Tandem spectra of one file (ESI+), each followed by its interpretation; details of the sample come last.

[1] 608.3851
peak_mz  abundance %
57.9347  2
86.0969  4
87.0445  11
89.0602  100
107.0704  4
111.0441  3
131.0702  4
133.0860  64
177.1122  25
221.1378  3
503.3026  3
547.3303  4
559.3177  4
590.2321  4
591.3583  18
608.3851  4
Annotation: [M+NH4]+ of C26H54O14. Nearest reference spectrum HO-PEG13-OH, OCCOCCOCCOCCOCCOCCOCCOCCOCCOCCOCCOCCOCCO; the fit is partial, so an isomer is as likely. RT 4.1 min.
Fragment ions: m/z 87.0445 C4H7O2+ | m/z 89.0602 C4H9O2+ | m/z 133.0860 C6H13O3+ | m/z 177.1122 C8H17O4+ | m/z 608.3851 C26H58NO14+ (precursor)

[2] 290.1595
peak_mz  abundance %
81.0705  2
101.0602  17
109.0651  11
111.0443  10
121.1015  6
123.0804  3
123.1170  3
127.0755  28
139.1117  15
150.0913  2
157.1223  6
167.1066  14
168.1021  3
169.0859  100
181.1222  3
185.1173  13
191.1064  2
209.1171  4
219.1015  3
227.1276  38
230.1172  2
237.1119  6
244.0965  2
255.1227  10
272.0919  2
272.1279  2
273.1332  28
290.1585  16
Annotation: The ion is C13H24NO6+. RT 4.0 min.
Fragment ions: m/z 101.0602 C5H9O2+ | m/z 109.0651 C7H9O+ | m/z 111.0443 C6H7O2+ | m/z 121.1015 C9H13+ | m/z 127.0755 C7H11O2+ | m/z 139.1117 C9H15O+ | m/z 157.1223 C9H17O2+ | m/z 167.1066 C10H15O2+ | m/z 169.0859 C9H13O3+ | m/z 185.1173 C10H17O3+ | m/z 209.1171 C12H17O3+ loss of CH7NO3 | m/z 227.1276 C12H19O4+ loss of CH5NO2 | m/z 237.1119 C13H17O4+ loss of 2 H2O + NH3 | m/z 255.1227 C13H19O5+ loss of H2O + NH3 | m/z 273.1332 C13H21O6+ loss of NH3 | m/z 290.1585 C13H24NO6+ (precursor)

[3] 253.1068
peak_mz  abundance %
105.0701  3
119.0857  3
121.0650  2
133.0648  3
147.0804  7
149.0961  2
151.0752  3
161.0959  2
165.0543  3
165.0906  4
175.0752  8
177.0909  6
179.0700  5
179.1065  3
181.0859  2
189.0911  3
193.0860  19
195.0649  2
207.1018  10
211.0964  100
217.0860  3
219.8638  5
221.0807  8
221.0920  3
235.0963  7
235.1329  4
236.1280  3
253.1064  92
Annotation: The ion is C13H17O5+. RT 4.0 min.
Fragment ions: m/z 147.0804 C10H11O+ | m/z 175.0752 C11H11O2+ loss of C2H6O3 | m/z 177.0909 C11H13O2+ loss of C2H4O3 | m/z 179.0700 C10H11O3+ loss of C3H6O2 | m/z 193.0860 C11H13O3+ loss of C2H4O2 | m/z 207.1018 C12H15O3+ loss of CH2O2 | m/z 211.0964 C11H15O4+ loss of C2H2O | m/z 221.0807 C12H13O4+ loss of CH4O | m/z 235.0963 C13H15O4+ loss of H2O | m/z 253.1064 C13H17O5+ (precursor)

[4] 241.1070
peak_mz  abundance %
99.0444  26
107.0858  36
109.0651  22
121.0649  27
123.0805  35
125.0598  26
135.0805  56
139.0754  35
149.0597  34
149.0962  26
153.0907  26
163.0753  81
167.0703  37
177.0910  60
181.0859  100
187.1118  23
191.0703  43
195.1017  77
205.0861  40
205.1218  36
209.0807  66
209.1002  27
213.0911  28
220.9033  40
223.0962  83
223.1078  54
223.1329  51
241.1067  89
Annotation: C12H17O5+; most likely C12H16O5 as [M+H]+. No structure assigned. RT 3.9 min.
Fragment ions: m/z 99.0444 C5H7O2+ | m/z 107.0858 C8H11+ | m/z 109.0651 C7H9O+ | m/z 121.0649 C8H9O+ | m/z 123.0805 C8H11O+ | m/z 125.0598 C7H9O2+ | m/z 135.0805 C9H11O+ | m/z 139.0754 C8H11O2+ | m/z 149.0597 C9H9O2+ loss of C3H8O3 | m/z 149.0962 C10H13O+ loss of C2H4O4 | m/z 153.0907 C9H13O2+ loss of C3H4O3 | m/z 163.0753 C10H11O2+ loss of C2H6O3 | m/z 167.0703 C9H11O3+ loss of C3H6O2 | m/z 177.0910 C11H13O2+ loss of CH2O2 + H2O | m/z 181.0859 C10H13O3+ loss of C2H4O2 | m/z 191.0703 C11H11O3+ loss of CH6O2 | m/z 195.1017 C11H15O3+ loss of CH2O2 | m/z 205.0861 C12H13O3+ loss of 2 H2O | m/z 209.0807 C11H13O4+ loss of CH4O | m/z 223.0962 C12H15O4+ loss of H2O | m/z 241.1067 C12H17O5+ (precursor)

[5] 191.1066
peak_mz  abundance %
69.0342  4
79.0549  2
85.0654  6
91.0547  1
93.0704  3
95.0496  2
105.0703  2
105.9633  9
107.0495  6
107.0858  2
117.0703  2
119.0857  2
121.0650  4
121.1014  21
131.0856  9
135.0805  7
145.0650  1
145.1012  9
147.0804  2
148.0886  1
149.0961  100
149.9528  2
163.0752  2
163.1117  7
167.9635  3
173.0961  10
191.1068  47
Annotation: The ion is C12H15O2+. RT 3.9 min.
Fragment ions: m/z 85.0654 C5H9O+ | m/z 107.0495 C7H7O+ loss of C5H8O | m/z 121.1014 C9H13+ loss of C3H2O2 | m/z 131.0856 C10H11+ loss of C2H4O2 | m/z 135.0805 C9H11O+ loss of C3H4O | m/z 145.1012 C11H13+ loss of CH2O2 | m/z 149.0961 C10H13O+ loss of C2H2O | m/z 163.1117 C11H15O+ loss of CO | m/z 173.0961 C12H13O+ loss of H2O | m/z 191.1068 C12H15O2+ (precursor)

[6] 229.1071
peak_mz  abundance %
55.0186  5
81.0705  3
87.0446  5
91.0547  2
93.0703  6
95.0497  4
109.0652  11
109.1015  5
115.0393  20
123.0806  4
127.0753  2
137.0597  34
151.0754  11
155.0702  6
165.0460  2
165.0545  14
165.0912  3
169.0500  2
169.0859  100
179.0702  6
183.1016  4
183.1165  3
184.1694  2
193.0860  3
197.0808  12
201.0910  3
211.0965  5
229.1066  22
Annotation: C11H17O5+; most likely C11H16O5 as [M+H]+. No structure assigned. RT 3.9 min.
Fragment ions: m/z 55.0186 C3H3O+ | m/z 87.0446 C4H7O2+ | m/z 93.0703 C7H9+ | m/z 109.0652 C7H9O+ | m/z 109.1015 C8H13+ | m/z 115.0393 C5H7O3+ | m/z 137.0597 C8H9O2+ loss of C3H8O3 | m/z 151.0754 C9H11O2+ loss of C2H6O3 | m/z 155.0702 C8H11O3+ loss of C3H6O2 | m/z 165.0545 C9H9O3+ loss of C2H8O2 | m/z 169.0859 C9H13O3+ loss of C2H4O2 | m/z 179.0702 C10H11O3+ loss of CH6O2 | m/z 183.1016 C10H15O3+ loss of CH2O2 | m/z 197.0808 C10H13O4+ loss of CH4O | m/z 211.0965 C11H15O4+ loss of H2O | m/z 229.1066 C11H17O5+ (precursor)

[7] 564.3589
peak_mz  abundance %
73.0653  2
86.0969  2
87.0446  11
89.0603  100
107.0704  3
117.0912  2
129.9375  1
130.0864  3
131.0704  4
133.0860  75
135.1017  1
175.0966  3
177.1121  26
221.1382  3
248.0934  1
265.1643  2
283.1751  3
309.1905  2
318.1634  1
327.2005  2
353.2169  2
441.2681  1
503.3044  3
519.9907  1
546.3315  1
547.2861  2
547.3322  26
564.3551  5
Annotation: [M+NH4]+, C24H50O13, OCCOCCOCCOCCOCCOCCOCCOCCOCCOCCOCCOCCO, dodecaethylene glycol [level 2]. RT 3.9 min.
Fragment ions: m/z 73.0653 C4H9O+ | m/z 87.0446 C4H7O2+ | m/z 89.0603 C4H9O2+ | m/z 117.0912 C6H13O2+ | m/z 131.0704 C6H11O3+ | m/z 133.0860 C6H13O3+ | m/z 175.0966 C8H15O4+ | m/z 177.1121 C8H17O4+ | m/z 221.1382 C10H21O5+ | m/z 265.1643 C12H25O6+ | m/z 309.1905 C14H29O7+ | m/z 547.3322 C24H51O13+ loss of NH3 | m/z 564.3551 C24H54NO13+ (precursor)

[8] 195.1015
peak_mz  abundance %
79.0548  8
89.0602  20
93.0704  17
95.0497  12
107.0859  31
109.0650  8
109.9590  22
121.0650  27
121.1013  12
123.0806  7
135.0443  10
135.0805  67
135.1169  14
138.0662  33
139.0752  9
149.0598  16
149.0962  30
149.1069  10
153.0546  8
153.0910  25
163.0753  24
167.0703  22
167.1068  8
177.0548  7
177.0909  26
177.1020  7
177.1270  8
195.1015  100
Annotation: The ion is C11H15O3+. RT 4.1 min.
Fragment ions: m/z 79.0548 C6H7+ | m/z 93.0704 C7H9+ | m/z 95.0497 C6H7O+ | m/z 107.0859 C8H11+ loss of C3H4O3 | m/z 109.0650 C7H9O+ loss of C4H6O2 | m/z 121.0650 C8H9O+ loss of C3H6O2 | m/z 121.1013 C9H13+ loss of C2H2O3 | m/z 123.0806 C8H11O+ loss of C3H4O2 | m/z 135.0443 C8H7O2+ loss of C3H8O | m/z 135.0805 C9H11O+ loss of C2H4O2 | m/z 139.0752 C8H11O2+ loss of C3H4O | m/z 149.0598 C9H9O2+ loss of C2H6O | m/z 149.0962 C10H13O+ loss of CH2O2 | m/z 153.0546 C8H9O3+ loss of C3H6 | m/z 153.0910 C9H13O2+ loss of C2H2O | m/z 163.0753 C10H11O2+ loss of CH4O | m/z 167.0703 C9H11O3+ loss of C2H4 | m/z 167.1068 C10H15O2+ loss of CO | m/z 177.0909 C11H13O2+ loss of H2O | m/z 195.1015 C11H15O3+ (precursor)

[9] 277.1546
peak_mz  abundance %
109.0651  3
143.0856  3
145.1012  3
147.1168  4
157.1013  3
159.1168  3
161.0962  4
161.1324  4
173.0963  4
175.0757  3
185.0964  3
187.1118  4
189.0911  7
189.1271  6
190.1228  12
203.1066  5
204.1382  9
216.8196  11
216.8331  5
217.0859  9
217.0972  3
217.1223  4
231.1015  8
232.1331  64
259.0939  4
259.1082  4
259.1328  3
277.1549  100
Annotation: The ion is C15H21N2O3+. RT 4.0 min.
Fragment ions: m/z 109.0651 C7H9O+ | m/z 143.0856 C11H11+ | m/z 145.1012 C11H13+ | m/z 147.1168 C11H15+ | m/z 157.1013 C12H13+ | m/z 159.1168 C12H15+ | m/z 161.0962 C11H13O+ | m/z 161.1324 C12H17+ | m/z 173.0963 C12H13O+ | m/z 175.0757 C11H11O2+ | m/z 185.0964 C13H13O+ loss of C2H8N2O2 | m/z 187.1118 C13H15O+ loss of C2H6N2O2 | m/z 189.0911 C12H13O2+ loss of C3H8N2O | m/z 189.1271 C13H17O+ loss of C2H4N2O2 | m/z 190.1228 C12H16NO+ loss of C3H5NO2 | m/z 203.1066 C13H15O2+ loss of C2H6N2O | m/z 204.1382 C13H18NO+ loss of C2H3NO2 | m/z 217.0859 C13H13O3+ loss of C2H8N2 | m/z 217.0972 C12H13N2O2+ loss of C3H8O | m/z 217.1223 C14H17O2+ loss of CH4N2O | m/z 231.1015 C14H15O3+ loss of CH6N2 | m/z 232.1331 C14H18NO2+ loss of CH3NO | m/z 277.1549 C15H21N2O3+ (precursor)

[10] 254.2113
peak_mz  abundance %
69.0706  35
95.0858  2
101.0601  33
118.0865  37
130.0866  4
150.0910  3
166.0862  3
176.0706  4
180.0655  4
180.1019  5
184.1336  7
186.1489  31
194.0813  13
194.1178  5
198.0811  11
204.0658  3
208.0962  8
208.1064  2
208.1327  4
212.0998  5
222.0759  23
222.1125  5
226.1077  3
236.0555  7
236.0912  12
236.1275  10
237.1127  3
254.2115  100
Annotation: The ion is C15H28NO2+. RT 4.0 min.
Fragment ions: m/z 69.0706 C5H9+ | m/z 95.0858 C7H11+ | m/z 101.0601 C5H9O2+ | m/z 118.0865 C5H12NO2+ | m/z 130.0866 C6H12NO2+ | m/z 184.1336 C10H18NO2+ loss of C5H10 | m/z 186.1489 C10H20NO2+ loss of C5H8 | m/z 254.2115 C15H28NO2+ (precursor)

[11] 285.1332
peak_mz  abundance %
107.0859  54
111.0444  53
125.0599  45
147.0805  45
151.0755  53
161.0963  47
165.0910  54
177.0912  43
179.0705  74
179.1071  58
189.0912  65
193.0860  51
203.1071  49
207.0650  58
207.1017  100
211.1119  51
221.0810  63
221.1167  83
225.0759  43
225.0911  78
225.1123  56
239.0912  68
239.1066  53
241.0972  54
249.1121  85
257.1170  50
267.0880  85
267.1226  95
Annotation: The ion is C14H21O6+. RT 4.0 min.
Fragment ions: m/z 107.0859 C8H11+ | m/z 111.0444 C6H7O2+ | m/z 125.0599 C7H9O2+ | m/z 147.0805 C10H11O+ | m/z 151.0755 C9H11O2+ | m/z 161.0963 C11H13O+ | m/z 165.0910 C10H13O2+ | m/z 177.0912 C11H13O2+ | m/z 179.0705 C10H11O3+ | m/z 179.1071 C11H15O2+ | m/z 189.0912 C12H13O2+ loss of C2H8O4 | m/z 193.0860 C11H13O3+ loss of C3H8O3 | m/z 203.1071 C13H15O2+ loss of CH6O4 | m/z 207.0650 C11H11O4+ loss of C3H10O2 | m/z 207.1017 C12H15O3+ loss of C2H6O3 | m/z 221.0810 C12H13O4+ loss of C2H8O2 | m/z 225.0759 C11H13O5+ loss of C3H8O | m/z 225.1123 C12H17O4+ loss of C2H4O2 | m/z 239.0912 C12H15O5+ loss of C2H6O | m/z 249.1121 C14H17O4+ loss of 2 H2O | m/z 267.1226 C14H19O5+ loss of H2O

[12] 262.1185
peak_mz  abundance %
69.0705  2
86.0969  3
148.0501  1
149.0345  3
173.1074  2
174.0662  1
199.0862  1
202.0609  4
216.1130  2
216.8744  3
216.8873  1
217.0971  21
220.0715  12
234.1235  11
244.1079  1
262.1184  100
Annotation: [M+H]+, C13H15N3O3, CC(C)C1(C)N=C(c2ncccc2C(=O)O)NC1=O, Imazapyr [level 2]. RT 4.0 min.
Fragment ions: m/z 69.0705 C5H9+ | m/z 86.0969 C5H12N+ | m/z 148.0501 C7H6N3O+ | m/z 149.0345 C7H5N2O2+ | m/z 173.1074 C11H13N2+ loss of C2H3NO3 | m/z 174.0662 C9H8N3O+ loss of C4H8O2 | m/z 199.0862 C12H11N2O+ loss of CH5NO2 | m/z 202.0609 C10H8N3O2+ loss of C3H8O | m/z 216.1130 C12H14N3O+ loss of CH2O2 | m/z 217.0971 C12H13N2O2+ loss of CH3NO | m/z 220.0715 C10H10N3O3+ loss of C3H6 | m/z 234.1235 C12H16N3O2+ loss of CO | m/z 244.1079 C13H14N3O2+ loss of H2O | m/z 262.1184 C13H16N3O3+ (precursor)

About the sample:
Source given for the study: Synechococcus and Environmental
Instrument: Q-Exactive HF
Preparation in this study: DOM extracted on PPL solid phase; LC-MS/MS on Q-Exactive HF in positive mode, data-dependent MS2.
Method: Q-Exactive HF, positive mode, MS2
Title: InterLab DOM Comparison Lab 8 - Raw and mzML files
Keywords: InterLab DOM Samples
Accession: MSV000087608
